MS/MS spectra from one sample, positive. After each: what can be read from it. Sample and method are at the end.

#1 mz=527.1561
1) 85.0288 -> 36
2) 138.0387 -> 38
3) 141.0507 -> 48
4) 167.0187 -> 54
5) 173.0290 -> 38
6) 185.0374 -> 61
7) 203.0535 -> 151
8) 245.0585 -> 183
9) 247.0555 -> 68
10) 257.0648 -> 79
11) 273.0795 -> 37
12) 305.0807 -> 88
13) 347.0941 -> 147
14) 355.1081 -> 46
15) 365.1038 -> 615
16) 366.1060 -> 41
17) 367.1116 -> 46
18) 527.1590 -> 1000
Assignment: C18H32NaO16+; most likely C18H32O16 as [M+Na]+. No structure assigned. Confidence 1.00. Retention time: 1.3 min.
Fragment ions: m/z 527.1590 C18H32NaO16+ precursor; m/z 365.1038 C12H22NaO11+ (C6H10O5 lost); m/z 347.0941 C12H20NaO10+ (C6H12O6 lost); m/z 273.0795 C8H17O10+; m/z 257.0648 C11H13O7+; m/z 203.0535 C6H12NaO6+; m/z 173.0290 C3H9O8+; m/z 167.0187 C4H7O7+; m/z 85.0288 C4H5O2+
Ranked candidates for C18H32O16 [M+Na]+: OCC1OC(OCC2OC(O)(CO)C(O)C2OC2OC(CO)C(O)C(O)C2O)C(O)C(O)C1O 6%; Melezitose, OCC1OC(OC2C(O)C(CO)OC2(CO)OC2OC(CO)C(O)C(O)C2O)C(O)C(O)C1O 5%; OCC1OC(OCC2OC(O)C(O)C(OC3OC(CO)C(O)C(O)C3O)C2O)C(O)C(O)C1O 5%; something else 84%

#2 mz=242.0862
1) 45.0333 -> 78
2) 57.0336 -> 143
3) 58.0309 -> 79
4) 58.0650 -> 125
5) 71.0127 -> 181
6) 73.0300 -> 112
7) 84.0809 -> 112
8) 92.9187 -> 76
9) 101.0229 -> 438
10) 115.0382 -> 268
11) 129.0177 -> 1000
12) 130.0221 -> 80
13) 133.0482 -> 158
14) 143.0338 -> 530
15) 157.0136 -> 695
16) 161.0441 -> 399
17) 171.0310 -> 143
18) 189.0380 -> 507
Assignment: C7H16NO8+; most likely C7H12O8 as [M+NH4]+. No structure assigned. Confidence 0.96. Retention time: 1.4 min.
Fragment ions: m/z 189.0380 C7H9O6+ (2 H2O + NH3 lost); m/z 161.0441 C6H9O5+ (CH7NO3 lost); m/z 157.0136 C6H5O5+ (CH11NO3 lost); m/z 143.0338 C6H7O4+ (CH9NO4 lost); m/z 133.0482 C5H9O4+ (C2H7NO4 lost); m/z 129.0177 C5H5O4+ (C2H11NO4 lost); m/z 115.0382 C5H7O3+ (C2H9NO5 lost); m/z 101.0229 C4H5O3+ (C3H11NO5 lost); m/z 71.0127 C3H3O2+ (C4H13NO6 lost); m/z 57.0336 C3H5O+ (C4H11NO7 lost); m/z 45.0333 C2H5O+ (C5H11NO7 lost)

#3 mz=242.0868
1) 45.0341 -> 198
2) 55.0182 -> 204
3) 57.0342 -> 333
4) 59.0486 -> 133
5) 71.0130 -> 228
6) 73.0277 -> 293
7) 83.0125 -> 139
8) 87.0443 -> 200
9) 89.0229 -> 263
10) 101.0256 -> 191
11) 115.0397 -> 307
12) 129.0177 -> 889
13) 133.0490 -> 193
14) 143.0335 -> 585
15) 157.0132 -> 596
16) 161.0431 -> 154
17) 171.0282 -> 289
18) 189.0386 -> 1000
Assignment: C7H16NO8+; most likely C7H12O8 as [M+NH4]+. No structure assigned. Confidence 0.95. Retention time: 1.4 min.
Fragment ions: m/z 189.0386 C7H9O6+ (2 H2O + NH3 lost); m/z 171.0282 C7H7O5+ (H9NO3 lost); m/z 161.0431 C6H9O5+ (CH7NO3 lost); m/z 157.0132 C6H5O5+ (CH11NO3 lost); m/z 143.0335 C6H7O4+ (CH9NO4 lost); m/z 133.0490 C5H9O4+ (C2H7NO4 lost); m/z 129.0177 C5H5O4+ (C2H11NO4 lost); m/z 115.0397 C5H7O3+ (C2H9NO5 lost); m/z 89.0229 C3H5O3+ (C4H11NO5 lost); m/z 87.0443 C4H7O2+ (C3H9NO6 lost); m/z 83.0125 C4H3O2+ (C3H13NO6 lost); m/z 73.0277 C3H5O2+ (C4H11NO6 lost); m/z 71.0130 C3H3O2+ (C4H13NO6 lost); m/z 59.0486 C3H7O+ (C4H9NO7 lost); m/z 57.0342 C3H5O+ (C4H11NO7 lost); m/z 55.0182 C3H3O+ (C4H13NO7 lost); m/z 45.0341 C2H5O+ (C5H11NO7 lost)

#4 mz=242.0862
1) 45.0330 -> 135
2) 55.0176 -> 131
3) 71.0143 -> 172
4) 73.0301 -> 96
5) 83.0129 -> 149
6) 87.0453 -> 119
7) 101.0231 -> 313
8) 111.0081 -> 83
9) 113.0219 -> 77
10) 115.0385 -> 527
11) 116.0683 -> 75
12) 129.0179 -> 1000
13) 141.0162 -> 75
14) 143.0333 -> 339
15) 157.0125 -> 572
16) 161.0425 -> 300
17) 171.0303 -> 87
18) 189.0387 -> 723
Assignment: C7H16NO8+; most likely C7H12O8 as [M+NH4]+. No structure assigned. Confidence 0.95. Retention time: 1.4 min.
Fragment ions: m/z 189.0387 C7H9O6+ (2 H2O + NH3 lost); m/z 157.0125 C6H5O5+ (CH11NO3 lost); m/z 143.0333 C6H7O4+ (CH9NO4 lost); m/z 129.0179 C5H5O4+ (C2H11NO4 lost); m/z 115.0385 C5H7O3+ (C2H9NO5 lost); m/z 111.0081 C5H3O3+ (C2H13NO5 lost); m/z 101.0231 C4H5O3+ (C3H11NO5 lost); m/z 83.0129 C4H3O2+ (C3H13NO6 lost); m/z 55.0176 C3H3O+ (C4H13NO7 lost); m/z 45.0330 C2H5O+ (C5H11NO7 lost)

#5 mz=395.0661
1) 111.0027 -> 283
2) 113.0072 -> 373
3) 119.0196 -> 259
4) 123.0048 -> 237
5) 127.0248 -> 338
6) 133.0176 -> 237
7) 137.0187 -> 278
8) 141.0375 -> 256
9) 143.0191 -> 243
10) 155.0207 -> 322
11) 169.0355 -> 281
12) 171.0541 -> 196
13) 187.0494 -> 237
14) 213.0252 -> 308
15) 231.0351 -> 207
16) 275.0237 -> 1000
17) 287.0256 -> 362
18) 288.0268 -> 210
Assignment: Unassigned. Retention time: 1.4 min.

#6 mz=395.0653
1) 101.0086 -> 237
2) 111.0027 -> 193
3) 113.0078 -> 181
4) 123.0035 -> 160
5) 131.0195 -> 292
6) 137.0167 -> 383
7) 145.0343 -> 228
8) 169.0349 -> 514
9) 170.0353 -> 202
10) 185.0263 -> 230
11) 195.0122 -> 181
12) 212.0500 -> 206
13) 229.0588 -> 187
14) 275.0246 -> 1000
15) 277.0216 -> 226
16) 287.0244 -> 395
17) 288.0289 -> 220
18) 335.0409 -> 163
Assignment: No confident match or formula. Retention time: 1.4 min.

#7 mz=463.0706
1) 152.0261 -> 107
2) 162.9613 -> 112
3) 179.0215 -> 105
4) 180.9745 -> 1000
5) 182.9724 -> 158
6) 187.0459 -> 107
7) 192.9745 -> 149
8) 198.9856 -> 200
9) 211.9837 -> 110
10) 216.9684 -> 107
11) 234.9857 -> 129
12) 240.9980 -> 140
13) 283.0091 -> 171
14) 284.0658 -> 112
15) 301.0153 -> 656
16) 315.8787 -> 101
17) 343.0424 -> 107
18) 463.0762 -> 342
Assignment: Not annotated. Retention time: 1.5 min.

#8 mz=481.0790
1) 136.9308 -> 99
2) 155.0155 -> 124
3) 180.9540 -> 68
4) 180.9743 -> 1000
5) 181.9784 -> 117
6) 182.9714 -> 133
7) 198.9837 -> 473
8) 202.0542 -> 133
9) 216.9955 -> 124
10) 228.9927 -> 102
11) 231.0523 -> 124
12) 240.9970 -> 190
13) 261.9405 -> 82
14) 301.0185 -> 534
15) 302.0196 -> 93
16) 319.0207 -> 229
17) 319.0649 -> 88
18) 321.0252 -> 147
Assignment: No confident match or formula. Retention time: 1.5 min.

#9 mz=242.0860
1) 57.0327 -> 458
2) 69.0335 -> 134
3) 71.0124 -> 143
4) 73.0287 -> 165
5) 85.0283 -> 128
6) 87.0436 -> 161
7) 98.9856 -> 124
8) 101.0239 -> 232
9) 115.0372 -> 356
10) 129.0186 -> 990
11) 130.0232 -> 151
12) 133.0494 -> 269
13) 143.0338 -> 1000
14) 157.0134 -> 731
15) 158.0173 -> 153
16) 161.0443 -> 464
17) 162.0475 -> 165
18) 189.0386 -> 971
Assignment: C7H16NO8+; most likely C7H12O8 as [M+NH4]+. No structure assigned. Confidence 0.95. Retention time: 1.5 min.
Fragment ions: m/z 189.0386 C7H9O6+ (2 H2O + NH3 lost); m/z 161.0443 C6H9O5+ (CH7NO3 lost); m/z 157.0134 C6H5O5+ (CH11NO3 lost); m/z 143.0338 C6H7O4+ (CH9NO4 lost); m/z 133.0494 C5H9O4+ (C2H7NO4 lost); m/z 129.0186 C5H5O4+ (C2H11NO4 lost); m/z 101.0239 C4H5O3+ (C3H11NO5 lost); m/z 87.0436 C4H7O2+ (C3H9NO6 lost); m/z 85.0283 C4H5O2+ (C3H11NO6 lost); m/z 73.0287 C3H5O2+ (C4H11NO6 lost); m/z 71.0124 C3H3O2+ (C4H13NO6 lost); m/z 69.0335 C4H5O+ (C3H11NO7 lost); m/z 57.0327 C3H5O+ (C4H11NO7 lost)

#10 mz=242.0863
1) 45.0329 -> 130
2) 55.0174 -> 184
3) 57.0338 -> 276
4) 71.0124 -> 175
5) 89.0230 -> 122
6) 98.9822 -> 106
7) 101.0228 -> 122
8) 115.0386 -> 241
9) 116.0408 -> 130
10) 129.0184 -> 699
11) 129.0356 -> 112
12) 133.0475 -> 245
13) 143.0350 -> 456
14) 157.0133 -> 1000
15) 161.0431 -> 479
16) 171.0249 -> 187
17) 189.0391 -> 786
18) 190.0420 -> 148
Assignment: C7H16NO8+; most likely C7H12O8 as [M+NH4]+. No structure assigned. Confidence 0.96. Retention time: 1.5 min.
Fragment ions: m/z 189.0391 C7H9O6+ (2 H2O + NH3 lost); m/z 157.0133 C6H5O5+ (CH11NO3 lost); m/z 129.0184 C5H5O4+ (C2H11NO4 lost); m/z 115.0386 C5H7O3+ (C2H9NO5 lost); m/z 101.0228 C4H5O3+ (C3H11NO5 lost); m/z 89.0230 C3H5O3+ (C4H11NO5 lost); m/z 71.0124 C3H3O2+ (C4H13NO6 lost); m/z 57.0338 C3H5O+ (C4H11NO7 lost); m/z 55.0174 C3H3O+ (C4H13NO7 lost); m/z 45.0329 C2H5O+ (C5H11NO7 lost)

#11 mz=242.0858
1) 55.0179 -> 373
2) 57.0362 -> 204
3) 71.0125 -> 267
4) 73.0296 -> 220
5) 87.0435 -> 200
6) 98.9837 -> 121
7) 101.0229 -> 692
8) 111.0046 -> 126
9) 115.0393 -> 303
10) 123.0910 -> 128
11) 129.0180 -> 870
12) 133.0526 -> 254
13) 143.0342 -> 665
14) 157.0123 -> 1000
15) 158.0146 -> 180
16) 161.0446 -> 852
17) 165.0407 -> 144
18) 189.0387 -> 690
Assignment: C7H16NO8+; most likely C7H12O8 as [M+NH4]+. No structure assigned. Confidence 0.95. Retention time: 1.5 min.
Fragment ions: m/z 189.0387 C7H9O6+ (2 H2O + NH3 lost); m/z 161.0446 C6H9O5+ (CH7NO3 lost); m/z 157.0123 C6H5O5+ (CH11NO3 lost); m/z 143.0342 C6H7O4+ (CH9NO4 lost); m/z 129.0180 C5H5O4+ (C2H11NO4 lost); m/z 115.0393 C5H7O3+ (C2H9NO5 lost); m/z 101.0229 C4H5O3+ (C3H11NO5 lost); m/z 87.0435 C4H7O2+ (C3H9NO6 lost); m/z 71.0125 C3H3O2+ (C4H13NO6 lost); m/z 55.0179 C3H3O+ (C4H13NO7 lost)

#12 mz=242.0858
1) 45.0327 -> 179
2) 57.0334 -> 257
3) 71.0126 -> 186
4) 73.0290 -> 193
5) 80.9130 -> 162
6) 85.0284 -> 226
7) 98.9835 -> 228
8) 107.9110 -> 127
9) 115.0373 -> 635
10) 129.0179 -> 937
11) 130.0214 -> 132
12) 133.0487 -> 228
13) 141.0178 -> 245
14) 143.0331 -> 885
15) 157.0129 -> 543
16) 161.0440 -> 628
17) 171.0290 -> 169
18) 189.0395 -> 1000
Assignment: C7H16NO8+; most likely C7H12O8 as [M+NH4]+. No structure assigned. Confidence 0.95. Retention time: 1.6 min.
Fragment ions: m/z 189.0395 C7H9O6+ (2 H2O + NH3 lost); m/z 171.0290 C7H7O5+ (H9NO3 lost); m/z 161.0440 C6H9O5+ (CH7NO3 lost); m/z 157.0129 C6H5O5+ (CH11NO3 lost); m/z 143.0331 C6H7O4+ (CH9NO4 lost); m/z 141.0178 C6H5O4+ (CH11NO4 lost); m/z 133.0487 C5H9O4+ (C2H7NO4 lost); m/z 129.0179 C5H5O4+ (C2H11NO4 lost); m/z 85.0284 C4H5O2+ (C3H11NO6 lost); m/z 73.0290 C3H5O2+ (C4H11NO6 lost); m/z 71.0126 C3H3O2+ (C4H13NO6 lost); m/z 57.0334 C3H5O+ (C4H11NO7 lost); m/z 45.0327 C2H5O+ (C5H11NO7 lost)

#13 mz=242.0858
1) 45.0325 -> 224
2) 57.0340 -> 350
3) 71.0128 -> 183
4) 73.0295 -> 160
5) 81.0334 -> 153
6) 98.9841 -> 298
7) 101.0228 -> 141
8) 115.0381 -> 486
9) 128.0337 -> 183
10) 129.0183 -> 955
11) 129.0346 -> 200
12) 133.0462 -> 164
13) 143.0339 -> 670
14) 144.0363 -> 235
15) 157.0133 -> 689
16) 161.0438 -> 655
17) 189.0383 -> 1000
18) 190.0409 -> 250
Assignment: C7H16NO8+; most likely C7H12O8 as [M+NH4]+. No structure assigned. Confidence 0.96. Retention time: 1.6 min.
Fragment ions: m/z 189.0383 C7H9O6+ (2 H2O + NH3 lost); m/z 161.0438 C6H9O5+ (CH7NO3 lost); m/z 157.0133 C6H5O5+ (CH11NO3 lost); m/z 143.0339 C6H7O4+ (CH9NO4 lost); m/z 129.0183 C5H5O4+ (C2H11NO4 lost); m/z 115.0381 C5H7O3+ (C2H9NO5 lost); m/z 101.0228 C4H5O3+ (C3H11NO5 lost); m/z 81.0334 C5H5O+ (C2H11NO7 lost); m/z 71.0128 C3H3O2+ (C4H13NO6 lost); m/z 57.0340 C3H5O+ (C4H11NO7 lost); m/z 45.0325 C2H5O+ (C5H11NO7 lost)

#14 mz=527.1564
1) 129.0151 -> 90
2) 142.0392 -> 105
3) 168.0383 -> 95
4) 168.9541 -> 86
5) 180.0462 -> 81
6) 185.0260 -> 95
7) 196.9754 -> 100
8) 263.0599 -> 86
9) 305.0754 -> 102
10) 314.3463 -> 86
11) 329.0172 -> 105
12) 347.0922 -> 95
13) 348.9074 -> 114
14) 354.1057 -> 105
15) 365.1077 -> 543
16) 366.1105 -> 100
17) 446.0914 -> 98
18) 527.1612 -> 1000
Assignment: Ion formula C18H32NaO16+; adduct and structure open. Confidence 0.99. Retention time: 1.6 min.
Fragment ions: m/z 527.1612 C18H32NaO16+ precursor; m/z 365.1077 C14H21O11+ (C4H11NaO5 lost); m/z 347.0922 C12H20NaO10+ (C6H12O6 lost); m/z 329.0172 C5H13O16+ (C13H19Na lost); m/z 263.0599 C6H15O11+; m/z 129.0151 C3H6NaO4+

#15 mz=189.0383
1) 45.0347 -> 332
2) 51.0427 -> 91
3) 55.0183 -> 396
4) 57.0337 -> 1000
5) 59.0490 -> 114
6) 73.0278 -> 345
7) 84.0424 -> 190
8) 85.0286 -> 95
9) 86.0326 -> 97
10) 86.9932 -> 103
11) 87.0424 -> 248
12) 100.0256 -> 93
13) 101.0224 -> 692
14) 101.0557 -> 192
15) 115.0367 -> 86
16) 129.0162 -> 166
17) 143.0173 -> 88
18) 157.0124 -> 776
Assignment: C7H9O6+; most likely C7H8O6 as [M+H]+. No structure assigned. Confidence 0.90. Retention time: 1.6 min.
Fragment ions: m/z 157.0124 C6H5O5+ (CH4O lost); m/z 101.0224 C4H5O3+ (C3H4O3 lost); m/z 85.0286 C4H5O2+ (C3H4O4 lost); m/z 73.0278 C3H5O2+ (C4H4O4 lost); m/z 59.0490 C3H7O+ (C4H2O5 lost); m/z 57.0337 C3H5O+ (C4H4O5 lost); m/z 55.0183 C3H3O+ (C4H6O5 lost)
Ranked candidates for C7H8O6 [M+H]+: 5-(1-hydroxy-2-methoxyethyl)oxolane-2,3,4-trione, COCC(O)C1OC(=O)C(=O)C1=O 5%; COC1=C(O)C(=O)OC1C(=O)CO (in silico) 4%; COC(=O)C1OC(=O)C(O)=C1OC (in silico) 4%; something else 87%

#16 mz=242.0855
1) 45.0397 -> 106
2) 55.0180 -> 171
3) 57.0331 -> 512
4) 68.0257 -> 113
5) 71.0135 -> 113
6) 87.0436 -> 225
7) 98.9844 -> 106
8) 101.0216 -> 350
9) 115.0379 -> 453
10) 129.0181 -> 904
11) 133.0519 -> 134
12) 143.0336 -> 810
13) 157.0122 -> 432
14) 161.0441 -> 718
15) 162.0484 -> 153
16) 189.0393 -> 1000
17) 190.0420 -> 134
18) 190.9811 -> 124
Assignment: C7H16NO8+; most likely C7H12O8 as [M+NH4]+. No structure assigned. Confidence 0.96. Retention time: 1.8 min.
Fragment ions: m/z 189.0393 C7H9O6+ (2 H2O + NH3 lost); m/z 161.0441 C6H9O5+ (CH7NO3 lost); m/z 157.0122 C6H5O5+ (CH11NO3 lost); m/z 143.0336 C6H7O4+ (CH9NO4 lost); m/z 129.0181 C5H5O4+ (C2H11NO4 lost); m/z 115.0379 C5H7O3+ (C2H9NO5 lost); m/z 87.0436 C4H7O2+ (C3H9NO6 lost); m/z 71.0135 C3H3O2+ (C4H13NO6 lost); m/z 57.0331 C3H5O+ (C4H11NO7 lost); m/z 55.0180 C3H3O+ (C4H13NO7 lost)

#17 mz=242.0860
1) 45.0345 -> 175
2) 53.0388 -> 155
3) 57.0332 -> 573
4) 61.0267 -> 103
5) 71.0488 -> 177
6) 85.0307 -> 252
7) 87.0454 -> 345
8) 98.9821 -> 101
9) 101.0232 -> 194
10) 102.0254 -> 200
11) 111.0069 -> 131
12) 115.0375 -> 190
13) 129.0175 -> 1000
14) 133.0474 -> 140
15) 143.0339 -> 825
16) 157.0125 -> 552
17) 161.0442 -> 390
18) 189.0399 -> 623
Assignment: C7H16NO8+; most likely C7H12O8 as [M+NH4]+. No structure assigned. Confidence 0.95. Retention time: 1.8 min.
Fragment ions: m/z 189.0399 C7H9O6+ (2 H2O + NH3 lost); m/z 161.0442 C6H9O5+ (CH7NO3 lost); m/z 157.0125 C6H5O5+ (CH11NO3 lost); m/z 143.0339 C6H7O4+ (CH9NO4 lost); m/z 129.0175 C5H5O4+ (C2H11NO4 lost); m/z 111.0069 C5H3O3+ (C2H13NO5 lost); m/z 101.0232 C4H5O3+ (C3H11NO5 lost); m/z 71.0488 C4H7O+ (C3H9NO7 lost); m/z 57.0332 C3H5O+ (C4H11NO7 lost); m/z 53.0388 C4H5+ (C3H11NO8 lost); m/z 45.0345 C2H5O+ (C5H11NO7 lost)

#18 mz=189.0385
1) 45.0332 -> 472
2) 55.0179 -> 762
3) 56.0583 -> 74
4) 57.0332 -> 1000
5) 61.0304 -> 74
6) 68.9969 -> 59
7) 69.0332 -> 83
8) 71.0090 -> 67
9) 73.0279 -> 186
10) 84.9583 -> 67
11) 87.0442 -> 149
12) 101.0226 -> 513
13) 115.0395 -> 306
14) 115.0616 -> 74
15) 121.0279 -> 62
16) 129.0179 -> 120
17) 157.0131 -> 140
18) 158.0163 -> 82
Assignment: C7H9O6+; most likely C7H8O6 as [M+H]+. No structure assigned. Confidence 0.92. Retention time: 1.8 min.
Fragment ions: m/z 157.0131 C6H5O5+ (CH4O lost); m/z 129.0179 C5H5O4+ (C2H4O2 lost); m/z 115.0395 C5H7O3+ (C2H2O3 lost); m/z 101.0226 C4H5O3+ (C3H4O3 lost); m/z 87.0442 C4H7O2+ (C3H2O4 lost); m/z 73.0279 C3H5O2+ (C4H4O4 lost); m/z 69.0332 C4H5O+ (C3H4O5 lost); m/z 68.9969 C3HO2+ (C4H8O4 lost); m/z 57.0332 C3H5O+ (C4H4O5 lost); m/z 55.0179 C3H3O+ (C4H6O5 lost); m/z 45.0332 C2H5O+ (C5H4O5 lost)
Ranked candidates for C7H8O6 [M+H]+: 5-(1-hydroxy-2-methoxyethyl)oxolane-2,3,4-trione, COCC(O)C1OC(=O)C(=O)C1=O 5%; COC1=C(O)C(=O)OC1C(=O)CO (in silico) 4%; COC(=O)C1OC(=O)C(O)=C1OC (in silico) 4%; something else 87%

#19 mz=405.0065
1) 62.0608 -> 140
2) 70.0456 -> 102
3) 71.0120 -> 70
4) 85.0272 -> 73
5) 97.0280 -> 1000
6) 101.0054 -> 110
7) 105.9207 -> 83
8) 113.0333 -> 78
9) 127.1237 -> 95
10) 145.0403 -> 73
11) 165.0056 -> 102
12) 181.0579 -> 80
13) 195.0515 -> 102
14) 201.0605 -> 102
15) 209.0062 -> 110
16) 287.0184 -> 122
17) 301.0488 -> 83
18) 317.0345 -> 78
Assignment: [M+H]+ of C9H14N2O12P2: Uridine 5'-diphosphate, O=c1ccn(C2OC(COP(=O)(O)OP(=O)(O)O)C(O)C2O)c(=O)[nH]1. Confidence 0.91. Retention time: 1.8 min.
Fragment ions: m/z 287.0184 C6H13N2O7P2+ (C3H2O5 lost); m/z 209.0062 C2H10O9P+ (C7H5N2O3P lost); m/z 201.0605 C5H13O8+; m/z 195.0515 C5H12N2O4P+; m/z 165.0056 C3H6N2O4P+; m/z 127.1237 C7H15N2+; m/z 113.0333 C4H5N2O2+; m/z 97.0280 C5H5O2+; m/z 85.0272 C4H5O2+; m/z 71.0120 C3H3O2+; m/z 62.0608 C2H8NO+
Ranked candidates for C9H14N2O12P2 [M+H]+: Uridine 5'-diphosphate, O=c1ccn(C2OC(COP(=O)(O)OP(=O)(O)O)C(O)C2O)c(=O)[nH]1 91%; something else 9%

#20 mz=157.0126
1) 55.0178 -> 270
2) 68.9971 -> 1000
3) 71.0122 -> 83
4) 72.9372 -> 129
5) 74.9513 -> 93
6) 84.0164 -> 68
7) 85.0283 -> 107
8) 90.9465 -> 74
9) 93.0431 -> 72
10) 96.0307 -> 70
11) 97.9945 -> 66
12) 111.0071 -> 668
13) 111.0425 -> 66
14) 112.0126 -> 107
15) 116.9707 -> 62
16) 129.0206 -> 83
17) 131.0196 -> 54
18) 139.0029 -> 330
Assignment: Ion formula C6H5O5+; adduct and structure open. Possibly formed in the source. Confidence 1.00. Retention time: 2.0 min.
Fragment ions: m/z 111.0071 C5H3O3+ (CH2O2 lost); m/z 85.0283 C4H5O2+ (C2O3 lost); m/z 71.0122 C3H3O2+ (C3H2O3 lost); m/z 68.9971 C3HO2+ (C3H4O3 lost); m/z 55.0178 C3H3O+ (C3H2O4 lost)

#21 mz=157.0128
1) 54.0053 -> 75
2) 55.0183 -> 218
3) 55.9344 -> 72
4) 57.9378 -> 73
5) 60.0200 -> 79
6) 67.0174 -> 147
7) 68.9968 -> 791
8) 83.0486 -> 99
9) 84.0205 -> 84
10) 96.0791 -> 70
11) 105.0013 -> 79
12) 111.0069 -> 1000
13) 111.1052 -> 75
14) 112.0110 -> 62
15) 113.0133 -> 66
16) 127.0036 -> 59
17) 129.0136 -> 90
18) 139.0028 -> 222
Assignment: Ion formula C6H5O5+; adduct and structure open. Possibly formed in the source. Confidence 1.00. Retention time: 2.0 min.
Fragment ions: m/z 111.0069 C5H3O3+ (CH2O2 lost); m/z 68.9968 C3HO2+ (C3H4O3 lost); m/z 67.0174 C4H3O+ (C2H2O4 lost); m/z 55.0183 C3H3O+ (C3H2O4 lost)

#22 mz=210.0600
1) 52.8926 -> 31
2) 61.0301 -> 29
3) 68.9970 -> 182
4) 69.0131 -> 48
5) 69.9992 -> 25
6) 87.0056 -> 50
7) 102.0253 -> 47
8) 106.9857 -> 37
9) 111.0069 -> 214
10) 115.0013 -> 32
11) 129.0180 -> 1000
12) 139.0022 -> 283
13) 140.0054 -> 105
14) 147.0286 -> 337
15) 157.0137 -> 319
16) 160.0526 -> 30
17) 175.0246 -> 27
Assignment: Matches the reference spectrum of Citric acid. Formula C6H8O7, ion [M+NH4]+, structure C(=O)(O)CC(O)(CC(=O)O)C(=O)O. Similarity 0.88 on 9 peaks. Retention time: 2.1 min.
Fragment ions: m/z 175.0246 C6H7O6+ (H2O + NH3 lost); m/z 157.0137 C6H5O5+ (2 H2O + NH3 lost); m/z 147.0286 C5H7O5+ (CH5NO2 lost); m/z 129.0180 C5H5O4+ (CH7NO3 lost); m/z 115.0013 C4H3O4+ (C2H9NO3 lost); m/z 111.0069 C5H3O3+ (CH9NO4 lost); m/z 68.9970 C3HO2+ (C3H11NO5 lost)

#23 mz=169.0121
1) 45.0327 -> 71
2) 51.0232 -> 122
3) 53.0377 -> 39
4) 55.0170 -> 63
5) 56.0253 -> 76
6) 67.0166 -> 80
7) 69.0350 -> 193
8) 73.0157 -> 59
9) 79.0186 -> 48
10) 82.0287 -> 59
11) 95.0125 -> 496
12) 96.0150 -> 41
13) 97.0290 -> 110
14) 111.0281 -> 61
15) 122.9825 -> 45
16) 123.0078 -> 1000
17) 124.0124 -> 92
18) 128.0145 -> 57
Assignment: Ion formula C7H5O5+; adduct and structure open. Confidence 1.00. Retention time: 2.2 min.
Fragment ions: m/z 97.0290 C5H5O2+ (C2O3 lost); m/z 95.0125 C5H3O2+ (C2H2O3 lost); m/z 79.0186 C5H3O+ (C2H2O4 lost); m/z 67.0166 C4H3O+ (C3H2O4 lost); m/z 55.0170 C3H3O+ (C4H2O4 lost); m/z 51.0232 C4H3+ (C3H2O5 lost)

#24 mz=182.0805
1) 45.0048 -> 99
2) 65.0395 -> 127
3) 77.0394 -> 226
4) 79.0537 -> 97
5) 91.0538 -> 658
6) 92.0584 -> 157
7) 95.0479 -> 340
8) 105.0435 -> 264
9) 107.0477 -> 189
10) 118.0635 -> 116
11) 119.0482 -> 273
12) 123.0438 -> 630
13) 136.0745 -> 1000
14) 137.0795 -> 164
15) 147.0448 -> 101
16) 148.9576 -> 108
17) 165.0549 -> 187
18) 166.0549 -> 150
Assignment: C9H11NO3, [M+H]+: Tyrosine or an isomer (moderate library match). NC(Cc1ccc(O)cc1)C(=O)O. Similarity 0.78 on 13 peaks. Retention time: 2.2 min.
Fragment ions: m/z 165.0549 C9H9O3+ (NH3 lost); m/z 147.0448 C9H7O2+ (H2O + NH3 lost); m/z 136.0745 C8H10NO+ (CH2O2 lost); m/z 123.0438 C7H7O2+ (C2H5NO lost); m/z 119.0482 C8H7O+ (CH5NO2 lost); m/z 95.0479 C6H7O+ (C3H5NO2 lost); m/z 91.0538 C7H7+ (C2H5NO3 lost); m/z 77.0394 C6H5+ (C3H7NO3 lost); m/z 65.0395 C5H5+ (C4H7NO3 lost)

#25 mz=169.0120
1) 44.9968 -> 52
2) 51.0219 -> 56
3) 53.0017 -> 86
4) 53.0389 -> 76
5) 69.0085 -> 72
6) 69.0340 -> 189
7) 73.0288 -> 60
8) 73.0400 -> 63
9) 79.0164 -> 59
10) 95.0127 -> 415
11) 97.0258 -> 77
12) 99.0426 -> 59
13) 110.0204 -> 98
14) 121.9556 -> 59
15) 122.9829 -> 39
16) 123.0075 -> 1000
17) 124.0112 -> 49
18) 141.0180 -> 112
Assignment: Ion formula C7H5O5+; adduct and structure open. Confidence 1.00. Retention time: 2.2 min.
Fragment ions: m/z 141.0180 C6H5O4+ (CO lost); m/z 95.0127 C5H3O2+ (C2H2O3 lost); m/z 69.0340 C4H5O+ (C3O4 lost); m/z 53.0389 C4H5+ (C3O5 lost); m/z 53.0017 C3HO+ (C4H4O4 lost); m/z 51.0219 C4H3+ (C3H2O5 lost); m/z 44.9968 CHO2+ (C6H4O3 lost)

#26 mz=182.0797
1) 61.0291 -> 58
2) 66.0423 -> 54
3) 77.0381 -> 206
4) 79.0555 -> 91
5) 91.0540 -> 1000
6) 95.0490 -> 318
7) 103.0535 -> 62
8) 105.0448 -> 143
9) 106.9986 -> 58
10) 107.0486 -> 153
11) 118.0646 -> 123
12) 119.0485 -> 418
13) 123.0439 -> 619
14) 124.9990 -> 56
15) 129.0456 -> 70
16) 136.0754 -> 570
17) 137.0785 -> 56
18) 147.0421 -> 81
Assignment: [M+H]+ of C9H11NO3. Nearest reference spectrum Tyrosine, NC(Cc1ccc(O)cc1)C(=O)O; the fit is partial, so an isomer is as likely. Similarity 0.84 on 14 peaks. Retention time: 2.2 min.
Fragment ions: m/z 136.0754 C8H10NO+ (CH2O2 lost); m/z 123.0439 C7H7O2+ (C2H5NO lost); m/z 119.0485 C8H7O+ (CH5NO2 lost); m/z 118.0646 C8H8N+ (CH2O2 + H2O lost); m/z 107.0486 C7H7O+ (C2H5NO2 lost); m/z 103.0535 C8H7+ (CH5NO3 lost); m/z 95.0490 C6H7O+ (C3H5NO2 lost); m/z 91.0540 C7H7+ (C2H5NO3 lost); m/z 77.0381 C6H5+ (C3H7NO3 lost)

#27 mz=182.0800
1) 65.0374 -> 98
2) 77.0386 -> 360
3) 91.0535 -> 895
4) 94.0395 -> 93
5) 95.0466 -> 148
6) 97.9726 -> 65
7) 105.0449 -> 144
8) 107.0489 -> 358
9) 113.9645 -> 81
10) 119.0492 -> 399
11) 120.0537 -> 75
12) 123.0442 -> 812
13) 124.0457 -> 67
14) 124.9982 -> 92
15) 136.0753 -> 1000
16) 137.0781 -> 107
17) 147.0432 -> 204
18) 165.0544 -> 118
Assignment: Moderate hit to Tyrosine, NC(Cc1ccc(O)cc1)C(=O)O; C9H11NO3 as [M+H]+. The formula is firmer than the structure. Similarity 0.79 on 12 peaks. Retention time: 2.2 min.
Fragment ions: m/z 165.0544 C9H9O3+ (NH3 lost); m/z 147.0432 C9H7O2+ (H2O + NH3 lost); m/z 136.0753 C8H10NO+ (CH2O2 lost); m/z 123.0442 C7H7O2+ (C2H5NO lost); m/z 119.0492 C8H7O+ (CH5NO2 lost); m/z 107.0489 C7H7O+ (C2H5NO2 lost); m/z 91.0535 C7H7+ (C2H5NO3 lost); m/z 77.0386 C6H5+ (C3H7NO3 lost); m/z 65.0374 C5H5+ (C4H7NO3 lost)

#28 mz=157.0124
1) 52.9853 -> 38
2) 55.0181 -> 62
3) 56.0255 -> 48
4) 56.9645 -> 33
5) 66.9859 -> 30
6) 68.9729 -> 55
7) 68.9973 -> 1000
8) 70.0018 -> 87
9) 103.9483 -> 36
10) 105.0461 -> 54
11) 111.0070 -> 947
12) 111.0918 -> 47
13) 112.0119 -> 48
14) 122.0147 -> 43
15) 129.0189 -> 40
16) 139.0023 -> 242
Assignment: C6H5O5+; most likely C6H4O5 as [M+H]+. No structure assigned. Confidence 0.97. Retention time: 2.2 min.
Fragment ions: m/z 129.0189 C5H5O4+ (CO lost); m/z 111.0070 C5H3O3+ (CH2O2 lost); m/z 68.9973 C3HO2+ (C3H4O3 lost); m/z 55.0181 C3H3O+ (C3H2O4 lost)
Ranked candidates for C6H4O5 [M+H]+: 4-hydroxy-6-oxopyran-2-carboxylic acid, O=C(O)c1cc(O)cc(=O)o1 9%; 2-hydroxy-6-oxopyran-4-carboxylic acid, O=C(O)c1cc(O)oc(=O)c1 9%; 4-hydroxy-6-oxopyran-3-carboxylic acid, O=C(O)c1coc(=O)cc1O 6%; something else 76%

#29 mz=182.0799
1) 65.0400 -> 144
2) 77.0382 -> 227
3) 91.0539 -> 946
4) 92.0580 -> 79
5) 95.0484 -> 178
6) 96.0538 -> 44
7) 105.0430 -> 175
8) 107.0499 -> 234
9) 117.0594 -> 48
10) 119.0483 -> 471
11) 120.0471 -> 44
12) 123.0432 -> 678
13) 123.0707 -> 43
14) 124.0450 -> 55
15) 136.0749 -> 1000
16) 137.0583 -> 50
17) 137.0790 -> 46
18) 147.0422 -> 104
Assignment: C9H11NO3, seen as [M+H]+. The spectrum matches Tyrosine, NC(Cc1ccc(O)cc1)C(=O)O (MSI level 2). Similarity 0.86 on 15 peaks. Retention time: 2.2 min.
Fragment ions: m/z 136.0749 C8H10NO+ tyrosine immonium; m/z 123.0432 C7H7O2+ (C2H5NO lost); m/z 119.0483 C8H7O+ (CH5NO2 lost); m/z 107.0499 C7H7O+ hydroxybenzyl; m/z 95.0484 C6H7O+ (C3H5NO2 lost); m/z 91.0539 C7H7+ benzyl/tropylium; m/z 77.0382 C6H5+ phenyl

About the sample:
Source: Nepenthes x ventrata
MS platform: Bruker Daltonics maXis series
Preparation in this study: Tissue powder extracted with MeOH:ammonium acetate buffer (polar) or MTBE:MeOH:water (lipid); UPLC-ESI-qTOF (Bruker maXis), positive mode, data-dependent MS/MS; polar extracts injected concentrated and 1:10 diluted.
Run details: treatment: untreated (no prey); extract: polar (methanol buffer); material: pitcher tissue; time: 72 h; method: concentrated injection, positive mode
Data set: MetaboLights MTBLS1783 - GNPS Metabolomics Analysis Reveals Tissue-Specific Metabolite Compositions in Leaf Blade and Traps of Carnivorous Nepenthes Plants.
